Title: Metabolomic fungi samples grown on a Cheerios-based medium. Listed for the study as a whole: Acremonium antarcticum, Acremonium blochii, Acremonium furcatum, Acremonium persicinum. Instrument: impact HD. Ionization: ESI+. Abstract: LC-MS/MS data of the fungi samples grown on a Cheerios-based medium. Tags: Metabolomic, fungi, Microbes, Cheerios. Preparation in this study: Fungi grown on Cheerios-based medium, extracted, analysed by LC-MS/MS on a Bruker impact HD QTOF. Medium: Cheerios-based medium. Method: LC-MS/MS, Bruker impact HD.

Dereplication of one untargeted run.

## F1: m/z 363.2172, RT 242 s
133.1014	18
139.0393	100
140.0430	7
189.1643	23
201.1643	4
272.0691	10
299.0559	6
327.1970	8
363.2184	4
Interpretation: Ion C21H31O5+, likely [M+H]+ of C21H30O5; structure open.
Fragment ions: 133.1014: C10H13+; 139.0393: C7H7O3+; 189.1643: C14H21+; 201.1643: C15H21+; 327.1970: C21H27O3+ loss of 2 H2O; 363.2184: C21H31O5+ (precursor)

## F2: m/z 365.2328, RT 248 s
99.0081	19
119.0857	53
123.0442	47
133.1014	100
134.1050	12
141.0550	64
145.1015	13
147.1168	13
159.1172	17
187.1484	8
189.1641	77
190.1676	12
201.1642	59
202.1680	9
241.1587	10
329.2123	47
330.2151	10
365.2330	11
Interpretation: Ion C21H33O5+, likely [M+H]+ of C21H32O5; structure open. Likely class: Naphthopyrans.
Fragment ions: 99.0081: C4H3O3+; 119.0857: C9H11+; 133.1014: C10H13+; 141.0550: C7H9O3+; 145.1015: C11H13+; 147.1168: C11H15+; 159.1172: C12H15+; 187.1484: C14H19+; 189.1641: C14H21+; 201.1642: C15H21+; 329.2123: C21H29O3+ loss of 2 H2O; 365.2330: C21H33O5+ (precursor)
Possible structures for C21H32O5 [M+H]+ (probability): Talarolutin B, CC1CC(=O)C2=C(O1)OC1(C)CCC3C(C)(C)C(O)CC(O)C3(C)C1C2 0.31; CC1CC(=O)C2=C(O1)OC1(C)C(O)CC3C(C)(C)C(O)CCC3(C)C1C2 0.20; none of these 0.49

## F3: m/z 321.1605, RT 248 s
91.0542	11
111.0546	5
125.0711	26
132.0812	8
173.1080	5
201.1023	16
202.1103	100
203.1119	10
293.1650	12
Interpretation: Ion C20H21N2O2+, likely [M+H]+ of C20H20N2O2; structure open.
Fragment ions: 91.0542: C7H7+; 125.0711: C6H9N2O+; 132.0812: C9H10N+; 173.1080: C11H13N2+; 201.1023: C12H13N2O+; 202.1103: C12H14N2O+•; 293.1650: C19H21N2O+ loss of CO

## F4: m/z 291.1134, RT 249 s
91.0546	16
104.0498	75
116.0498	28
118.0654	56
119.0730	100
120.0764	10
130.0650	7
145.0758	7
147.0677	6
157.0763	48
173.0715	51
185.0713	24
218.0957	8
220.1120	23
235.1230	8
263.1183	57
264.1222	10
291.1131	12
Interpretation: C18H14N2O2, seen as [M+H]+. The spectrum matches Piperafizine B, O=c1[nH]c(=Cc2ccccc2)c(=O)[nH]c1=Cc1ccccc1 (MSI level 2). Belongs to Organoheterocyclic compounds > Diazines.
Fragment ions: 91.0546: C7H7+ benzyl/tropylium; 104.0498: C7H6N+; 116.0498: C8H6N+; 118.0654: C8H8N+; 119.0730: C8H9N+•; 130.0650: C9H8N+; 145.0758: C9H9N2+; 157.0763: C10H9N2+; 173.0715: C10H9N2O+; 185.0713: C11H9N2O+; 220.1120: C16H14N+ loss of C2HNO2; 235.1230: C16H15N2+ loss of C2O2; 263.1183: C17H15N2O+ loss of CO; 291.1131: C18H15N2O2+ (precursor)

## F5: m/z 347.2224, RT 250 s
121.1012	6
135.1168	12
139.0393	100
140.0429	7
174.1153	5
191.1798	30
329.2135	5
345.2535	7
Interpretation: Ion C21H31O4+, likely [M+H]+ of C21H30O4; structure open.
Fragment ions: 121.1012: C9H13+; 135.1168: C10H15+; 139.0393: C7H7O3+; 191.1798: C14H23+
Possible structures for C21H30O4 [M+H]+ (probability): Cc1cc(=O)c2c(o1)OC1(C)C(CCC3C(C)(C)C(O)CCC31C)C2 0.22; Cc1cc(=O)c2c(o1)OC1(C)CCC3C(C)(C)C(O)CCC3(C)C1C2 (in silico) 0.08; none of these 0.70

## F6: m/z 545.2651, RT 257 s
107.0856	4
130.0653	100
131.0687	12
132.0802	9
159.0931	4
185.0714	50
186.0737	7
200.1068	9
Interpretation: Ion formula C32H37N2O6+; adduct and structure open.
Fragment ions: 107.0856: C8H11+; 130.0653: C9H8N+; 159.0931: C10H11N2+; 185.0714: C11H9N2O+; 200.1068: C13H14NO+

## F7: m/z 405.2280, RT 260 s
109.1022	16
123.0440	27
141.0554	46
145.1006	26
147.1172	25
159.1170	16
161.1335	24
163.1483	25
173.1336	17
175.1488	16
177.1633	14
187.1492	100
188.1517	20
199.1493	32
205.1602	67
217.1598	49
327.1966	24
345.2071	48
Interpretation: Ion formula C23H33O6+; adduct and structure open. Likely class: Naphthopyrans.
Fragment ions: 109.1022: C8H13+; 141.0554: C7H9O3+; 147.1172: C11H15+; 159.1170: C12H15+; 161.1335: C12H17+; 163.1483: C12H19+; 173.1336: C13H17+; 175.1488: C13H19+; 187.1492: C14H19+; 199.1493: C15H19+; 205.1602: C14H21O+; 217.1598: C15H21O+; 327.1966: C21H27O3+ loss of C2H6O3; 345.2071: C21H29O4+ loss of C2H4O2

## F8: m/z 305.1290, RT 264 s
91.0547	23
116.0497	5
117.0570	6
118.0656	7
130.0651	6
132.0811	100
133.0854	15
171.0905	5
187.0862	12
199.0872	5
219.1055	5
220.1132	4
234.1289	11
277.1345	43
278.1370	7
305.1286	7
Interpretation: Ion formula C19H17N2O2+; adduct and structure open.
Fragment ions: 91.0547: C7H7+; 116.0497: C8H6N+; 118.0656: C8H8N+; 130.0651: C9H8N+; 132.0811: C9H10N+; 187.0862: C11H11N2O+; 199.0872: C12H11N2O+; 220.1132: C16H14N+ loss of C3H3NO2; 234.1289: C17H16N+ loss of C2HNO2; 277.1345: C18H17N2O+ loss of CO; 305.1286: C19H17N2O2+ (precursor)

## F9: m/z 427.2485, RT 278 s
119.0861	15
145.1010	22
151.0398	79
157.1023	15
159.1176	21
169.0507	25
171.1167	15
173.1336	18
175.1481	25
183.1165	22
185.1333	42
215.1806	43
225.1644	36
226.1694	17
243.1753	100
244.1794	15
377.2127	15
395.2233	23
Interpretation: Ion formula C26H35O5+; adduct and structure open.
Fragment ions: 119.0861: C9H11+; 145.1010: C11H13+; 151.0398: C8H7O3+; 157.1023: C12H13+; 159.1176: C12H15+; 169.0507: C8H9O4+; 171.1167: C13H15+; 173.1336: C13H17+; 175.1481: C13H19+; 183.1165: C14H15+; 185.1333: C14H17+; 215.1806: C16H23+; 225.1644: C17H21+; 243.1753: C17H23O+; 377.2127: C25H29O3+ loss of CH6O2; 395.2233: C25H31O4+ loss of CH4O

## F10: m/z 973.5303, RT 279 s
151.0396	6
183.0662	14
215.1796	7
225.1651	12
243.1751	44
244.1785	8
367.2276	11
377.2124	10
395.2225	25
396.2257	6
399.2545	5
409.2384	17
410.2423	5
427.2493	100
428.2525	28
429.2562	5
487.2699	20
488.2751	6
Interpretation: Unknown.

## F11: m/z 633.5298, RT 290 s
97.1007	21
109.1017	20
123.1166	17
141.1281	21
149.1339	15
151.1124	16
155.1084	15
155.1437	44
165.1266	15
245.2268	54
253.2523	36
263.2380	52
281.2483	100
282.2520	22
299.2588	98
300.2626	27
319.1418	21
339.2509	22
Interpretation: Ion formula C36H73O8+; adduct and structure open. Likely class: Fatty Acyls.
Fragment ions: 97.1007: C7H13+; 109.1017: C8H13+; 123.1166: C9H15+; 141.1281: C9H17O+; 149.1339: C11H17+; 151.1124: C10H15O+; 155.1437: C10H19O+; 245.2268: C18H29+; 263.2380: C18H31O+; 281.2483: C18H33O2+; 299.2588: C18H35O3+

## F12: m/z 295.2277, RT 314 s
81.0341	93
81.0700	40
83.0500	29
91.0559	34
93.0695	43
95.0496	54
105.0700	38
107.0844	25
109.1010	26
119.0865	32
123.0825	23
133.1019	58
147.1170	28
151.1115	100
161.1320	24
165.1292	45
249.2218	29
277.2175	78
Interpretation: Ion C18H31O3+, likely [M+H]+ of C18H30O3; structure open. Likely class: Fatty Acyls.
Fragment ions: 81.0341: C5H5O+; 81.0700: C6H9+; 83.0500: C5H7O+; 93.0695: C7H9+; 95.0496: C6H7O+; 105.0700: C8H9+; 109.1010: C8H13+; 119.0865: C9H11+; 133.1019: C10H13+; 147.1170: C11H15+; 151.1115: C10H15O+; 161.1320: C12H17+; 249.2218: C17H29O+ loss of CH2O2; 277.2175: C18H29O2+ loss of H2O
